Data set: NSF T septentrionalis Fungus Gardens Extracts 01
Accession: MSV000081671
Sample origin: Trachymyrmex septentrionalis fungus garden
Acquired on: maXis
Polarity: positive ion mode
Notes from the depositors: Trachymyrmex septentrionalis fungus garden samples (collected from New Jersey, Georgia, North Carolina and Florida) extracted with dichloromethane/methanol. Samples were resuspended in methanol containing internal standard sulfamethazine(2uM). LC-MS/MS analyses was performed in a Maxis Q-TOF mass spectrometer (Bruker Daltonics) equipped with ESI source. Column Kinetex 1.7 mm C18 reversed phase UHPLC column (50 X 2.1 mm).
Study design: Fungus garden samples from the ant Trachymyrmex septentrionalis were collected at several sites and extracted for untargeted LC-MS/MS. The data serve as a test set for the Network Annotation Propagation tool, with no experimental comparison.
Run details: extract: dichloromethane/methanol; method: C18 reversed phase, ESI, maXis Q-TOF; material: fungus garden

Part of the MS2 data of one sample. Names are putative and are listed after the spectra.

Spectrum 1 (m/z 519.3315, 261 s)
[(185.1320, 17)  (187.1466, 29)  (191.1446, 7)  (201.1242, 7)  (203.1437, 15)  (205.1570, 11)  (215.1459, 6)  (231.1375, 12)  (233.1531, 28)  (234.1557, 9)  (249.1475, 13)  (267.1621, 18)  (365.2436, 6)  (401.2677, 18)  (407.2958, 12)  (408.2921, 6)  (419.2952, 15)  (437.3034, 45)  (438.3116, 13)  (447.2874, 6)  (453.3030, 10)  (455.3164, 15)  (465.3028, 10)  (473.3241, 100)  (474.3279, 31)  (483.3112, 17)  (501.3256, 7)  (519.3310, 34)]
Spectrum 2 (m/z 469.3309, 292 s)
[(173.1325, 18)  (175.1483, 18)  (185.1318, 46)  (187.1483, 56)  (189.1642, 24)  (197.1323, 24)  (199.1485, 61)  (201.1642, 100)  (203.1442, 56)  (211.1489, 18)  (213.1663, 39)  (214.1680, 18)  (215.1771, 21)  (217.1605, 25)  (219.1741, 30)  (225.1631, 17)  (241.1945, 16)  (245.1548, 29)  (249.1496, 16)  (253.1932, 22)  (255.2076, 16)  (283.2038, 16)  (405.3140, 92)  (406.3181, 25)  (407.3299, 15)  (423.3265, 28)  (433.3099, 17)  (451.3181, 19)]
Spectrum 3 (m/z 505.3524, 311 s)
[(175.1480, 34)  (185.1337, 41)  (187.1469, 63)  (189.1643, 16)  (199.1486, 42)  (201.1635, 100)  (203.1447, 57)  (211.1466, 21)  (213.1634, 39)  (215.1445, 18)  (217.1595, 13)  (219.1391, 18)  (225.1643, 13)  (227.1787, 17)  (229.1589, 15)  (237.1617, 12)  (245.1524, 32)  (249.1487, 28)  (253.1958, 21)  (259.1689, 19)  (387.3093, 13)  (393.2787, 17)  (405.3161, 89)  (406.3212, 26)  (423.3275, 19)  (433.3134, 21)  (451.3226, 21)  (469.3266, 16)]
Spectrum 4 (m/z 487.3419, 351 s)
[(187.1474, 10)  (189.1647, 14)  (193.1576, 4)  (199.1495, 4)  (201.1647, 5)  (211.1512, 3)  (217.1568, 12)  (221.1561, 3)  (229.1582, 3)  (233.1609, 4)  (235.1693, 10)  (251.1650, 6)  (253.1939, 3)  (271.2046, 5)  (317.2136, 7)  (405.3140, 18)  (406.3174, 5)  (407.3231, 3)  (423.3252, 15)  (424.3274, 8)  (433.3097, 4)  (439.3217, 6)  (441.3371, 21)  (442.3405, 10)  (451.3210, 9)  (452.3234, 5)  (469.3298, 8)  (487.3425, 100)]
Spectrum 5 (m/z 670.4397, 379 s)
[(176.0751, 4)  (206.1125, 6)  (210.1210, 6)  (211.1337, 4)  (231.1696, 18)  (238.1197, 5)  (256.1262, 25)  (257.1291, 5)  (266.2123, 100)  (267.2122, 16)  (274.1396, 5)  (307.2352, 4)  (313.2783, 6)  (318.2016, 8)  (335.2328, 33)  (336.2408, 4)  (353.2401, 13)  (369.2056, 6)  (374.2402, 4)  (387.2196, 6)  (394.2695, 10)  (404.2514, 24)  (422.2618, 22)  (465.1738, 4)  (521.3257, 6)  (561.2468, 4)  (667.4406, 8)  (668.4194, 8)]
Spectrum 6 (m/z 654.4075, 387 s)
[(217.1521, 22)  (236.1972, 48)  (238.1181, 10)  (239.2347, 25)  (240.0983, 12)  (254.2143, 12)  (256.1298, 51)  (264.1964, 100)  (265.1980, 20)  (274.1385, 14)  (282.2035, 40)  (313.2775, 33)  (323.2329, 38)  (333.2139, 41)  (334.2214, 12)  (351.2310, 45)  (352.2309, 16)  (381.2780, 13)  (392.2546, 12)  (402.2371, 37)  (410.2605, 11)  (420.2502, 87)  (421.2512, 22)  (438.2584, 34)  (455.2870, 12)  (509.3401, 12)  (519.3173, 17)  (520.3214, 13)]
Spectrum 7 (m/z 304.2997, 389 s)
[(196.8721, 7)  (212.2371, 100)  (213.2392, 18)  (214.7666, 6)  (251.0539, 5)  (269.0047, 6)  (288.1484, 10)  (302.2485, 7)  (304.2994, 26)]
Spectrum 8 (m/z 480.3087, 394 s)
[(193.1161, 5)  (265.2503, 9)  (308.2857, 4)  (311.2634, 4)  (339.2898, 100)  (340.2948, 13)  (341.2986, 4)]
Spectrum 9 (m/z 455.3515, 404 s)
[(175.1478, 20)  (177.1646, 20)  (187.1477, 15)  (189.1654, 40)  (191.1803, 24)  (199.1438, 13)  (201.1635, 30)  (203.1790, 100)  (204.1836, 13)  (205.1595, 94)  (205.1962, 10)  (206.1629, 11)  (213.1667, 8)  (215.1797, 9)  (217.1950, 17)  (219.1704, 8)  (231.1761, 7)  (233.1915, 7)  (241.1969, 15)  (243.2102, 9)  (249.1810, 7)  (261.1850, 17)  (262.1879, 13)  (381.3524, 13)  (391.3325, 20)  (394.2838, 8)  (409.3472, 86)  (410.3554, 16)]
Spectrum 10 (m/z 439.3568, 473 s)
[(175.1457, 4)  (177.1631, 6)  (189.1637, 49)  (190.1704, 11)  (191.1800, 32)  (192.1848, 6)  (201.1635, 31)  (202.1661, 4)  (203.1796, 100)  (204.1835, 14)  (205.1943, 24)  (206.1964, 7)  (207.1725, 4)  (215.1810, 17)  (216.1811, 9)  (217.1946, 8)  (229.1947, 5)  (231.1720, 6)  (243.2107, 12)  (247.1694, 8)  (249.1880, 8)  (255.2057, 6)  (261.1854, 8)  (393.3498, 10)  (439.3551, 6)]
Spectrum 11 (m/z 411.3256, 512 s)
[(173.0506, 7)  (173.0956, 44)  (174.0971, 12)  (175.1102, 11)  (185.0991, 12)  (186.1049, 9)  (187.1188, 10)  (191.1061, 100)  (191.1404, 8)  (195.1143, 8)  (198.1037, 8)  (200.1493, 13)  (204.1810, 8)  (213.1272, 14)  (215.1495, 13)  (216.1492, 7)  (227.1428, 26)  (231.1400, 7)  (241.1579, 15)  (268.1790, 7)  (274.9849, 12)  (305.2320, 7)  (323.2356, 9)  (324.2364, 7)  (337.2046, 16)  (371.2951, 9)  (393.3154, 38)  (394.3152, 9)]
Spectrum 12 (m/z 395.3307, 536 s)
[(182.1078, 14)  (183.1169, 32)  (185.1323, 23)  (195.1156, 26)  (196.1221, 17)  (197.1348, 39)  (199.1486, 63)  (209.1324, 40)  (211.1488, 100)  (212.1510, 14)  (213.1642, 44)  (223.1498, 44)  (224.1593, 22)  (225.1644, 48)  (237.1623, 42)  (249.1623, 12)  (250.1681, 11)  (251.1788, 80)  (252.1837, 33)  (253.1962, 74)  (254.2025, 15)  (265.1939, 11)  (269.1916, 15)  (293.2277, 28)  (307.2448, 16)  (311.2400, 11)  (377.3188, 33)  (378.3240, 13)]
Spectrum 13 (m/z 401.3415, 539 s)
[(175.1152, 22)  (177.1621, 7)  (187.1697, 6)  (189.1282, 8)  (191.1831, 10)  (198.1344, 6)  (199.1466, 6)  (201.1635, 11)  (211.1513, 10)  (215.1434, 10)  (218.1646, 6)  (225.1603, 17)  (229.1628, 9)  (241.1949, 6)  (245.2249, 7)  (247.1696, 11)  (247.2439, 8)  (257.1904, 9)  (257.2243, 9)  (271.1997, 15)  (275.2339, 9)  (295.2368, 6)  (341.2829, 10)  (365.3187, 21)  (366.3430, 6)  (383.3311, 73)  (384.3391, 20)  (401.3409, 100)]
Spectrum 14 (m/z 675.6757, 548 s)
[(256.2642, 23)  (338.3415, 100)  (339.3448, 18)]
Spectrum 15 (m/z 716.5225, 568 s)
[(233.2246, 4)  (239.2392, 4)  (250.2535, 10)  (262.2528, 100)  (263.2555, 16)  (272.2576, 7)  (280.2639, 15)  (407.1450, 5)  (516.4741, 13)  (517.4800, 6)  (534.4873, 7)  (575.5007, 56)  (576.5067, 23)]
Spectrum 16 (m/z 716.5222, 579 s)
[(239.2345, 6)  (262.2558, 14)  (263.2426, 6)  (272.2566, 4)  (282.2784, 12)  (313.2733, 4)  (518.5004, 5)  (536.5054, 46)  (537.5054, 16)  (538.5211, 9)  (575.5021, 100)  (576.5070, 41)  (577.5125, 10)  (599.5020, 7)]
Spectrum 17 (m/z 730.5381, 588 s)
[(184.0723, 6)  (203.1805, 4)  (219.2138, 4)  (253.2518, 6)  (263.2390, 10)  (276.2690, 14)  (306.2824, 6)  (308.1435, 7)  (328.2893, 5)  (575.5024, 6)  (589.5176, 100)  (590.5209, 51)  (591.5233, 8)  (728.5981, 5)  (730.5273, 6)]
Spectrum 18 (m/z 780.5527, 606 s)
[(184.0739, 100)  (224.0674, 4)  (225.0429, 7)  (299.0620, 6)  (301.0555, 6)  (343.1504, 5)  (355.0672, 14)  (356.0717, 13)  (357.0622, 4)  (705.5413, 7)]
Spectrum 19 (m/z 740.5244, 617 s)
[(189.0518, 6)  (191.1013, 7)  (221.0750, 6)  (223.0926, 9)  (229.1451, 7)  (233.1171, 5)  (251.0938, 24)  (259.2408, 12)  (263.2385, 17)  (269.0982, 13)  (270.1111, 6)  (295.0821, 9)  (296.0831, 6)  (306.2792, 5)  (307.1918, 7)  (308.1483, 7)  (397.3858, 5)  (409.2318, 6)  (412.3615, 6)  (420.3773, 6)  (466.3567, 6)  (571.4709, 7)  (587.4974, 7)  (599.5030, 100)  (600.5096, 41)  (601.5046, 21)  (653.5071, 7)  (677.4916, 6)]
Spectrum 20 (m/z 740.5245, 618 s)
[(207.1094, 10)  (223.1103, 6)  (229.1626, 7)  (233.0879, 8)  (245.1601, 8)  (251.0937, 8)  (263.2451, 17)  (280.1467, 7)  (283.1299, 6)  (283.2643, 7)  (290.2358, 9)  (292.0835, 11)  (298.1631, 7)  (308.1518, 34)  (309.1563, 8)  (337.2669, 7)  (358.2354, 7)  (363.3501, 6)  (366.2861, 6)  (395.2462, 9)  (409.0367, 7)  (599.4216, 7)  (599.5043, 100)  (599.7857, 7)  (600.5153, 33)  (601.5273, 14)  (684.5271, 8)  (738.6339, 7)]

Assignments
1 (519.3315): Likely formula C30H46O7 ([M+H]+, ion C30H47O7+).
Peak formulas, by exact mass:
185.1320 C14H17+
203.1437 C14H19O+
231.1375 C15H19O2+
233.1531 C15H21O2+
249.1475 C15H21O3+
401.2677 C25H37O4+ loss of C5H10O3
407.2958 C28H39O2+ loss of C2H8O5
419.2952 C29H39O2+ loss of CH8O5
437.3034 C29H41O3+ loss of CH6O4
438.3116 C29H42O3+•
447.2874 C30H39O3+ loss of H8O4
455.3164 C29H43O4+ loss of CH2O2 + H2O
473.3241 C29H45O5+ loss of CH2O2
483.3112 C30H43O5+ loss of 2 H2O
519.3310 C30H47O7+ (precursor)
2 (469.3309): Composition C30H45O4+; not identified further.
Peak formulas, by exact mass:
173.1325 C13H17+
175.1483 C13H19+
185.1318 C14H17+
187.1483 C14H19+
189.1642 C14H21+
197.1323 C15H17+
199.1485 C15H19+
201.1642 C15H21+
211.1489 C16H19+
219.1741 C15H23O+
225.1631 C17H21+
241.1945 C18H25+
405.3140 C29H41O+ loss of CH2O2 + H2O
407.3299 C29H43O+ loss of CH2O3
423.3265 C29H43O2+ loss of CH2O2
433.3099 C30H41O2+ loss of 2 H2O
451.3181 C30H43O3+ loss of H2O
3 (505.3524): Likely formula C30H48O6 ([M+H]+, ion C30H49O6+).
Peak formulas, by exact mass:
175.1480 C13H19+
189.1643 C14H21+
199.1486 C15H19+
201.1635 C15H21+
213.1634 C16H21+
217.1595 C15H21O+
225.1643 C17H21+
227.1787 C17H23+
229.1589 C16H21O+
245.1524 C16H21O2+
249.1487 C15H21O3+
253.1958 C19H25+
259.1689 C17H23O2+
387.3093 C22H43O5+ loss of C8H6O
393.2787 C27H37O2+ loss of C3H12O4
405.3161 C29H41O+ loss of CH8O5
4 (487.3419): Likely formula C30H46O5 ([M+H]+, ion C30H47O5+).
Peak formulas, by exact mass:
187.1474 C14H19+
193.1576 C13H21O+
229.1582 C16H21O+
235.1693 C15H23O2+
251.1650 C15H23O3+
253.1939 C19H25+
271.2046 C19H27O+
405.3140 C29H41O+ loss of CH6O4
423.3252 C29H43O2+ loss of CH2O2 + H2O
433.3097 C30H41O2+ loss of 3 H2O
439.3217 C29H43O3+ loss of CH4O2
441.3371 C29H45O3+ loss of CH2O2
451.3210 C30H43O3+ loss of 2 H2O
469.3298 C30H45O4+ loss of H2O
487.3425 C30H47O5+ (precursor)
5 (670.4397): Likely formula C33H59N5O9 ([M+H]+, ion C33H60N5O9+).
Structure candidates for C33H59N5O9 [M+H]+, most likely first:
25% Stephensiolide I, CCCCCCCCCCCC(=O)NC1C(=O)NC(CO)C(=O)NC(CO)C(=O)NC(C(C)C)C(=O)NC(C(C)CC)C(=O)OC1C
75% something else
Peak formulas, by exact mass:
206.1125 C7H16N3O4+
231.1696 C11H23N2O3+
266.2123 C16H28NO2+
274.1396 C11H20N3O5+
318.2016 C14H28N3O5+
335.2328 C19H31N2O3+
353.2401 C14H33N4O6+
374.2402 C16H32N5O5+
394.2695 C21H36N3O4+
6 (654.4075): Likely formula C32H55N5O9 ([M+H]+, ion C32H56N5O9+). Class: Peptidomimetics.
Structure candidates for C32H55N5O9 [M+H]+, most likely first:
34% Stephensiolide E, CCCCCCC=CCCCC(=O)NC1C(=O)NC(CO)C(=O)NC(CO)C(=O)NC(C(C)C)C(=O)NC(C(C)C)C(=O)OC1C
66% something else
Peak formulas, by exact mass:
236.1972 C10H26N3O3+
238.1181 C11H16N3O3+
240.0983 C10H14N3O4+
256.1298 C11H18N3O4+
264.1964 C16H26NO2+
274.1385 C11H20N3O5+
282.2035 C14H26N4O2+•
313.2775 C22H35N+•
323.2329 C18H31N2O3+
333.2139 C14H29N4O5+
334.2214 C16H32NO6+
351.2310 C24H31O2+
381.2780 C26H37O2+
392.2546 C21H34N3O4+
402.2371 C22H32N3O4+
410.2605 C16H36N5O7+
438.2584 C22H36N3O6+
455.2870 C22H39N4O6+ loss of C10H17NO3
519.3173 C27H43N4O6+ loss of C5H13NO3
520.3214 C24H46N3O9+ loss of C8H10N2
7 (304.2997): Composition C21H38N+; not identified further. Class: Benzene and substituted derivatives.
Peak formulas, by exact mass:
212.2371 C14H30N+ loss of C7H8
304.2994 C21H38N+ (precursor)
8 (480.3087): Fragments are those of a lysophosphatidylethanolamine. Mass fits LPE 18:1, C23H46NO7P, as [M+H]+. The chain is known only by its carbons and double bonds.
Peak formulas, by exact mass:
339.2898 C21H39O3+ loss of C2H8NO4P
9 (455.3515): Composition C30H47O3+; not identified further.
Peak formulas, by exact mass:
175.1478 C13H19+
177.1646 C13H21+
187.1477 C14H19+
201.1635 C15H21+
203.1790 C15H23+
215.1797 C16H23+
217.1950 C16H25+
243.2102 C18H27+
261.1850 C17H25O2+ loss of C13H22O
381.3524 C28H45+ loss of C2H2O3
409.3472 C29H45O+ loss of CH2O2
410.3554 C29H46O+•
10 (439.3568): Composition C30H47O2+; not identified further. Class: Prenol lipids.
Peak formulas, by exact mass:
177.1631 C13H21+
189.1637 C14H21+
190.1704 C14H22+•
191.1800 C14H23+
201.1635 C15H21+
203.1796 C15H23+
205.1943 C15H25+
217.1946 C16H25+
229.1947 C17H25+
243.2107 C18H27+ loss of C12H20O2
247.1694 C16H23O2+ loss of C14H24
261.1854 C17H25O2+ loss of C13H22
393.3498 C29H45+ loss of CH2O2
439.3551 C30H47O2+ (precursor)
11 (411.3256): Composition C28H43O2+; not identified further. Class: Steroids and steroid derivatives.
Structure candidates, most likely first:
30% Ergosterol peroxide, CC(C)C(C)C=CC(C)C1CCC2C1(C)CCC1C23C=CC2(CC(O)CCC12C)OO3 as [M+H-H2O]+
16% 3beta,5alpha-dihydroxyergosta-7,22-dien-6-one, CC(C)C(C)C=CC(C)C1CCC2C3=CC(=O)C4(O)CC(O)CCC4(C)C3CCC21C as [M+H-H2O]+
10% cyathisterone, CC(C)C(C)C=CC(C)C1CCC2C3=CC(=O)C4CC(=O)CCC4(C)C3CCC21C as [M+H]+
6% (6alpha,22E)-6-Hydroxy-4,7,22-ergostatrien-3-one, CC(C)C(C)C=CC(C)C1CCC2C3=CC(O)C4=CC(=O)CCC4(C)C3CCC21C as [M+H]+
38% something else
Peak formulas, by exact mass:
173.0956 C12H13O+
191.1061 C12H15O2+
213.1272 C15H17O+ loss of C13H26O
227.1428 C16H19O+ loss of C12H24O
241.1579 C17H21O+ loss of C11H22O
323.2356 C23H31O+ loss of C5H12O
371.2951 C25H39O2+ loss of C3H4
393.3154 C28H41O+ loss of H2O
12 (395.3307): Composition C28H43O+; not identified further.
Structure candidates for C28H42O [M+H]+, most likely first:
11% CC(C)C(C)C=CC(C)C1CC=C2C3=C(CCC21C)C1(C)CCC(O)CC1=CC3
89% something else
Peak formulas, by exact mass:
183.1169 C14H15+
185.1323 C14H17+
199.1486 C15H19+ loss of C13H24O
209.1324 C16H17+ loss of C12H26O
211.1488 C16H19+ loss of C12H24O
213.1642 C16H21+ loss of C12H22O
225.1644 C17H21+ loss of C11H22O
251.1788 C19H23+ loss of C9H20O
254.2025 C19H26+•
265.1939 C20H25+ loss of C8H18O
377.3188 C28H41+ loss of H2O
13 (401.3415): Composition C27H45O2+; not identified further. Class: Steroids and steroid derivatives.
Structure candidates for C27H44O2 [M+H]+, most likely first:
46% alfacalcidol, C=C1C(=CC=C2CCCC3(C)C2CCC3C(C)CCCC(C)C)CC(O)CC1O
12% Calcidiol, C=C1CCC(O)CC1=CC=C1CCCC2(C)C1CCC2C(C)CCCC(C)(C)O
9% cholesta-5,7-dien-3beta,25-diol, CC(CCCC(C)(C)O)C1CCC2C3=CC=C4CC(O)CCC4(C)C3CCC21C
33% something else
Peak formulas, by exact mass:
187.1697 C11H23O2+
189.1282 C13H17O+
201.1635 C15H21+
215.1434 C15H19O+ loss of C12H26O
241.1949 C18H25+ loss of C9H20O2
247.1696 C16H23O2+ loss of C11H22
257.1904 C18H25O+ loss of C9H20O
341.2829 C24H37O+ loss of C3H8O
365.3187 C27H41+ loss of 2 H2O
383.3311 C27H43O+ loss of H2O
384.3391 C27H44O+•
401.3409 C27H45O2+ (precursor)
14 (675.6757): Composition C44H87N2O2+; not identified further.
Peak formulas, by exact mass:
256.2642 C16H34NO+
338.3415 C22H44NO+
15 (716.5225): Fragments are those of a phosphatidylethanolamine. Mass fits PE 34:2, C39H74NO8P, as [M+H]+.
Peak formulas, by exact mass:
250.2535 C17H32N+
262.2528 C18H32N+
272.2576 C16H34NO2+
280.2639 C18H34NO+
534.4873 C34H64NO3+ loss of C5H11O5P
575.5007 C37H67O4+ loss of C2H8NO4P
16 (716.5222): PE 34:2, C39H74NO8P, [M+H]+; phosphatidylethanolamine by its class-specific fragments. Only the total of carbons and double bonds is known.
Peak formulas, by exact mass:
282.2784 C18H36NO+
313.2733 C19H37O3+
536.5054 C34H66NO3+ loss of C5H9O5P
538.5211 C34H68NO3+ loss of C5H7O5P
575.5021 C37H67O4+ loss of C2H8NO4P
17 (730.5381): Composition C40H77NO8P+; not identified further. Class: Glycerophospholipids.
Peak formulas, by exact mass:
184.0723 C5H15NO4P+
253.2518 C17H33O+
276.2690 C19H34N+
575.5024 C37H67O4+ loss of C3H10NO4P
589.5176 C38H69O4+ loss of C2H8NO4P
18 (780.5527): Fragments are those of a phosphatidylcholine. Mass fits PC 36:5, C44H78NO8P, as [M+H]+. Sum composition; the individual chains are not resolved.
Peak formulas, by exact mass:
184.0739 C5H15NO4P+
224.0674 C7H15NO5P+
343.1504 C13H28O8P+
19 (740.5244): Level 3: PE 36:4 | C41H74NO8P | [M+H]+.
Peak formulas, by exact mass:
189.0518 C4H14O6P+
233.1171 C14H17O3+
251.0938 C16H13NO2+•
259.2408 C19H31+
306.2792 C20H36NO+
308.1483 C16H22NO5+
571.4709 C37H63O4+ loss of C4H12NO4P
599.5030 C39H67O4+ loss of C2H8NO4P
600.5096 C35H71NO4P+ loss of C6H4O4
677.4916 C40H70O6P+ loss of CH5NO2
20 (740.5245): phosphatidylethanolamine; PE 36:4; C41H74NO8P; [M+H]+.
Peak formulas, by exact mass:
283.1299 C11H24O6P+
308.1518 C17H25O3P+•
358.2354 C15H37NO6P+
599.5043 C39H67O4+ loss of C2H8NO4P
